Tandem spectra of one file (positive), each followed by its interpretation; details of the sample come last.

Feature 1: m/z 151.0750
1. 91.0551 <270> [C7H7+]
2. 105.0721 <76>
3. 107.0857 <729> [C8H11+]
4. 138.0659 <135>
5. 151.0745 <999> [C9H11O2+ (precursor)]
ID: C9H11O2+; most likely C9H10O2 as [M+H]+. No structure assigned. RT 180 s.
Candidates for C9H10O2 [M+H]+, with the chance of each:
- 36% Hydrocinnamic acid, O=C(O)CCc1ccccc1
- 4% 2,4-dimethylbenzoic acid, Cc1ccc(C(=O)O)c(C)c1
- 3% 3,5-dimethylbenzoic acid, Cc1cc(C)cc(C(=O)O)c1
- 57% not listed

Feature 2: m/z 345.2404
1. 95.0860 <141> [C7H11+]
2. 97.0656 <389> [C6H9O+]
3. 98.0702 <73>
4. 109.0648 <476> [C7H9O+]
5. 117.0696 <82> [C9H9+]
6. 123.0811 <89> [C8H11O+]
7. 253.1947 <95> [C19H25+]
8. 271.2094 <112>
9. 299.2363 <113> [C21H31O+]
10. 345.2414 <999> [C22H33O3+ (precursor)]
ID: Ion formula C22H33O3+; adduct and structure open. RT 230 s.

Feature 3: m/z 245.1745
1. 76.0337 <24>
2. 86.9306 <24>
3. 87.0449 <229> [C4H7O2+]
4. 115.0387 <999> [C5H7O3+]
5. 133.0490 <44> [C5H9O4+]
6. 143.0659 <30>
7. 170.9996 <20>
8. 171.1026 <186> [C9H15O3+]
ID: C13H25O4+; most likely C13H24O4 as [M+H]+. No structure assigned. RT 260 s.
Candidates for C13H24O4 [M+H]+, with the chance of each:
- 11% dibutyl pentanedioate, CCCCOC(=O)CCCC(=O)OCCCC
- 9% bis(2-methylpropyl) pentanedioate, CC(C)COC(=O)CCCC(=O)OCC(C)C
- 6% dibutyl 2-methylbutanedioate, CCCCOC(=O)CC(C)C(=O)OCCCC
- 74% not listed

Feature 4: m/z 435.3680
1. 85.1015 <163> [C6H13+]
2. 89.0599 <999>
3. 97.1012 <103> [C7H13+]
4. 98.9855 <155>
5. 133.0864 <753>
6. 177.1127 <142>
7. 197.2243 <95>
8. 239.1470 <409>
9. 285.2820 <93>
10. 435.3694 <146> [C24H51O6+ (precursor)]
ID: C24H51O6+; most likely C24H50O6 as [M+H]+. No structure assigned. Likely class: Organooxygen compounds. RT 331 s.
Candidates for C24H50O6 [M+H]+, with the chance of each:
- 47% CCCCCCCCCCCCCCOCCOCCOCCOCCOCCO
- 53% not listed

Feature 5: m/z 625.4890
1. 81.0719 <131>
2. 85.1008 <143> [C6H13+]
3. 89.0601 <947> [C4H9O2+]
4. 117.0899 <123>
5. 133.0862 <999> [C6H13O3+]
6. 177.1113 <413> [C8H17O4+]
7. 211.2441 <173>
8. 283.2640 <320> [C18H35O2+]
9. 299.2924 <125> [C19H39O2+]
10. 625.4861 <195> [C33H69O10+ (precursor)]
ID: C33H69O10+; most likely C33H68O10 as [M+H]+. No structure assigned. Likely class: Organooxygen compounds. RT 334 s.
Candidates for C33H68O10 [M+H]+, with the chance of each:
- 37% CCCCCCCCCCCCCCCOCCOCCOCCOCCOCCOCCOCCOCCOCCO
- 63% not listed

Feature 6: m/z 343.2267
1. 121.0648 <999> [C8H9O+]
2. 135.1168 <268> [C10H15+]
3. 147.0802 <105> [C10H11O+]
4. 161.0962 <82> [C11H13O+]
5. 163.1481 <98> [C12H19+]
6. 173.0957 <91> [C12H13O+]
7. 269.1896 <395> [C19H25O+]
8. 297.2209 <189> [C21H29O+]
9. 325.2158 <170> [C22H29O2+]
10. 343.2272 <148> [C22H31O3+ (precursor)]
ID: Ion formula C22H31O3+; adduct and structure open. RT 213 s.

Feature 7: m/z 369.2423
1. 121.0648 <999> [C8H9O+]
2. 122.0686 <81>
3. 135.0799 <78> [C9H11O+]
4. 135.1171 <174>
5. 147.0803 <112> [C10H11O+]
6. 161.0959 <73> [C11H13O+]
7. 269.1889 <226> [C19H25O+]
8. 323.2369 <86>
9. 351.2326 <96> [C24H31O2+]
10. 369.2398 <97> [C24H33O3+ (precursor)]
ID: Level 3: related to the [M+H]+ ion of testolactone, CC12CCC3C(CC=C4CC(=O)C=CC43C)C1CCC(=O)O2, with +C5H8 (+68.0626 Da). Likely C24H32O3, observed as [M+H]+. The formula is firmer than the structure. RT 242 s.

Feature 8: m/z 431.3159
1. 147.1164 <103> [C11H15+]
2. 157.1013 <246> [C12H13+]
3. 175.1111 <124> [C12H15O+]
4. 253.1948 <395> [C19H25+]
5. 271.2060 <999> [C19H27O+]
6. 272.2123 <144>
7. 413.3064 <551> [C27H41O3+]
8. 414.3076 <102>
9. 429.2791 <106>
10. 431.3158 <479> [C27H43O4+ (precursor)]
ID: C27H43O4+; most likely C27H42O4 as [M+H]+. No structure assigned. Likely class: Steroids and steroid derivatives. RT 269 s.

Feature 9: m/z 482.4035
1. 89.0596 <742>
2. 99.1164 <131> [C7H15+]
3. 133.0858 <999>
4. 177.1111 <497>
5. 183.2116 <181> [C13H27+]
6. 195.1185 <122>
7. 271.2625 <157>
8. 283.1740 <342> [C12H27O7+]
9. 465.3773 <831> [C25H53O7+]
10. 466.3805 <206>
ID: C25H56NO7+; most likely C25H52O7 as [M+NH4]+. No structure assigned. Likely class: Organooxygen compounds. RT 303 s.
Candidates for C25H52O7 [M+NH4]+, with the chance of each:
- 30% CCCCCCCCCCCCCOCCOCCOCCOCCOCCOCCO
- 9% CC(C)CCCCCCCCCCOCCOCCOCCOCCOCCOCCO
- 61% not listed

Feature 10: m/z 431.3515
1. 81.0700 <47> [C6H9+]
2. 111.1173 <77> [C8H15+]
3. 123.0806 <78> [C8H11O+]
4. 133.0883 <49>
5. 151.0747 <999> [C9H11O2+]
6. 152.0801 <120>
7. 203.1072 <106> [C13H15O2+]
8. 221.1166 <105> [C13H17O3+]
9. 231.1362 <48>
10. 431.3496 <435> [C28H47O3+ (precursor)]
ID: Ion formula C28H47O3+; adduct and structure open. RT 319 s.

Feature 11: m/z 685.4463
1. 121.0648 <524> [C8H9O+]
2. 135.0806 <75> [C9H11O+]
3. 135.1183 <226>
4. 136.1194 <61>
5. 147.0801 <87> [C10H11O+]
6. 269.1900 <296> [C19H25O+]
7. 297.2228 <164> [C21H29O+]
8. 325.2157 <268> [C22H29O2+]
9. 343.2267 <999> [C22H31O3+]
10. 344.2322 <287>
ID: Ion formula C44H61O6+; adduct and structure open. RT 216 s.

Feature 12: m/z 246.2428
1. 86.0581 <29>
2. 88.0754 <46> [C4H10NO+]
3. 106.0803 <28>
4. 149.0351 <24>
5. 152.0967 <37>
6. 184.2065 <104> [C12H26N+]
7. 200.2073 <28>
8. 226.2140 <19>
9. 228.2316 <64> [C14H30NO+]
10. 246.2431 <999> [C14H32NO2+ (precursor)]
ID: Ion formula C14H32NO2+; adduct and structure open. RT 188 s.

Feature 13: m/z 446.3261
1. 128.0707 <184> [C6H10NO2+]
2. 149.0226 <159> [C8H5O3+]
3. 161.1322 <70> [C12H17+]
4. 193.0480 <137>
5. 237.0752 <130>
6. 271.2053 <67> [C19H27O+]
7. 385.0900 <77>
8. 428.3157 <999> [C27H42NO3+]
9. 429.1173 <98>
10. 429.3206 <305>
ID: Ion formula C27H44NO4+; adduct and structure open. Likely class: Steroids and steroid derivatives. RT 181 s.

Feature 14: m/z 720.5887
1. 86.0956 <38>
2. 124.9998 <84> [C2H6O4P+]
3. 184.0734 <999> [C5H15NO4P+]
4. 185.0730 <39>
5. 309.2740 <21>
6. 720.5914 <307> [C40H83NO7P+ (precursor)]
ID: Lipid: PC O-32:0 (C40H82NO7P, [M+H]+). RT 709 s.

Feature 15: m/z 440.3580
1. 85.1015 <121> [C6H13+]
2. 89.0595 <458> [C4H9O2+]
3. 105.0709 <194> [C8H9+]
4. 133.0866 <434> [C6H13O3+]
5. 177.1111 <398> [C8H17O4+]
6. 203.1819 <162>
7. 283.1735 <999> [C12H27O7+]
8. 379.2055 <228>
9. 423.3302 <372> [C22H47O7+]
10. 438.2554 <387>
ID: C22H50NO7+; most likely C22H46O7 as [M+NH4]+. No structure assigned. Likely class: Organooxygen compounds. RT 237 s.
Candidates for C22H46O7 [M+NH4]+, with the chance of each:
- 20% CCCCCCCCCCOCCOCCOCCOCCOCCOCCO
- 4% CCCCCCCC(C)COCCOCCOCCOCCOCCOCCO
- 76% not listed

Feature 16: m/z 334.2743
1. 80.0500 <284> [C5H6N+]
2. 81.0704 <16> [C6H9+]
3. 97.1052 <17>
4. 133.0953 <13>
5. 137.1327 <14> [C10H17+]
6. 222.1210 <13>
7. 233.0691 <15>
8. 324.7831 <13>
9. 332.2749 <19>
10. 334.2740 <999> [C21H36NO2+ (precursor)]
ID: Ion formula C21H36NO2+; adduct and structure open. RT 215 s.

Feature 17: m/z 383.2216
1. 121.0656 <735> [C8H9O+]
2. 121.1018 <226> [C9H13+]
3. 147.0805 <404> [C10H11O+]
4. 159.1179 <260>
5. 173.0955 <292> [C12H13O+]
6. 319.2086 <399>
7. 321.1661 <233>
8. 337.2164 <999> [C23H29O2+]
9. 338.2216 <270>
10. 381.1872 <703>
ID: Ion formula C24H31O4+; adduct and structure open. RT 191 s.
Candidates, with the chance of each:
- 10% CC(C=CC(=O)O)C1CCC2C3C(O)CC4=CC(=O)C=CC4(C)C3CC(O)C12C as [M+H-H2O]+
- 9% CC(C=CC(=O)O)C1CCC2C3CCC4=CC(=O)C=CC4(C)C3CC(=O)C12C as [M+H]+ (in silico)
- 81% not listed

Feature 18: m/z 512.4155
1. 85.1021 <179> [C6H13+]
2. 89.0605 <999> [C4H9O2+]
3. 133.0863 <802> [C6H13O3+]
4. 169.1965 <155>
5. 177.1142 <404> [C11H15NO+•]
6. 213.2206 <171> [C14H29O+]
7. 257.2468 <194> [C16H33O2+]
8. 327.2021 <324> [C14H31O8+]
9. 495.3898 <812> [C26H55O8+]
10. 496.3944 <186>
ID: Ion formula C26H58NO8+; adduct and structure open. RT 279 s.

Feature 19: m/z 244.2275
1. 81.0697 <44> [C6H9+]
2. 85.1006 <44> [C6H13+]
3. 87.0430 <49> [C4H7O2+]
4. 125.1314 <40> [C9H17+]
5. 183.1449 <35>
6. 184.2033 <170>
7. 202.2168 <311> [C12H28NO+]
8. 203.2258 <95>
9. 226.2176 <50> [C14H28NO+]
10. 244.2287 <999> [C14H30NO2+ (precursor)]
ID: C14H30NO2+; most likely C14H29NO2 as [M+H]+. No structure assigned. RT 221 s.
Candidates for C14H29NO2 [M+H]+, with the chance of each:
- 21% CCCCCCCCCCN(CCO)C(C)=O (in silico)
- 79% not listed

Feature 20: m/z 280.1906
1. 121.1002 <26> [C9H13+]
2. 150.0912 <145> [C9H12NO+]
3. 152.1081 <28>
4. 164.1080 <38> [C10H14NO+]
5. 182.1174 <37> [C10H16NO2+]
6. 194.0808 <78> [C10H12NO3+]
7. 195.0848 <65>
8. 224.1289 <581> [C12H18NO3+]
9. 225.1310 <101>
10. 280.1912 <999> [C16H26NO3+ (precursor)]
ID: C16H26NO3+; most likely C16H25NO3 as [M+H]+. No structure assigned. RT 260 s.

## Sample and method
Species: Homo sapiens
MS platform: maXis
Run details: material: feces (swab extract); extract: 90% ethanol
Project: AMG 500 09202016
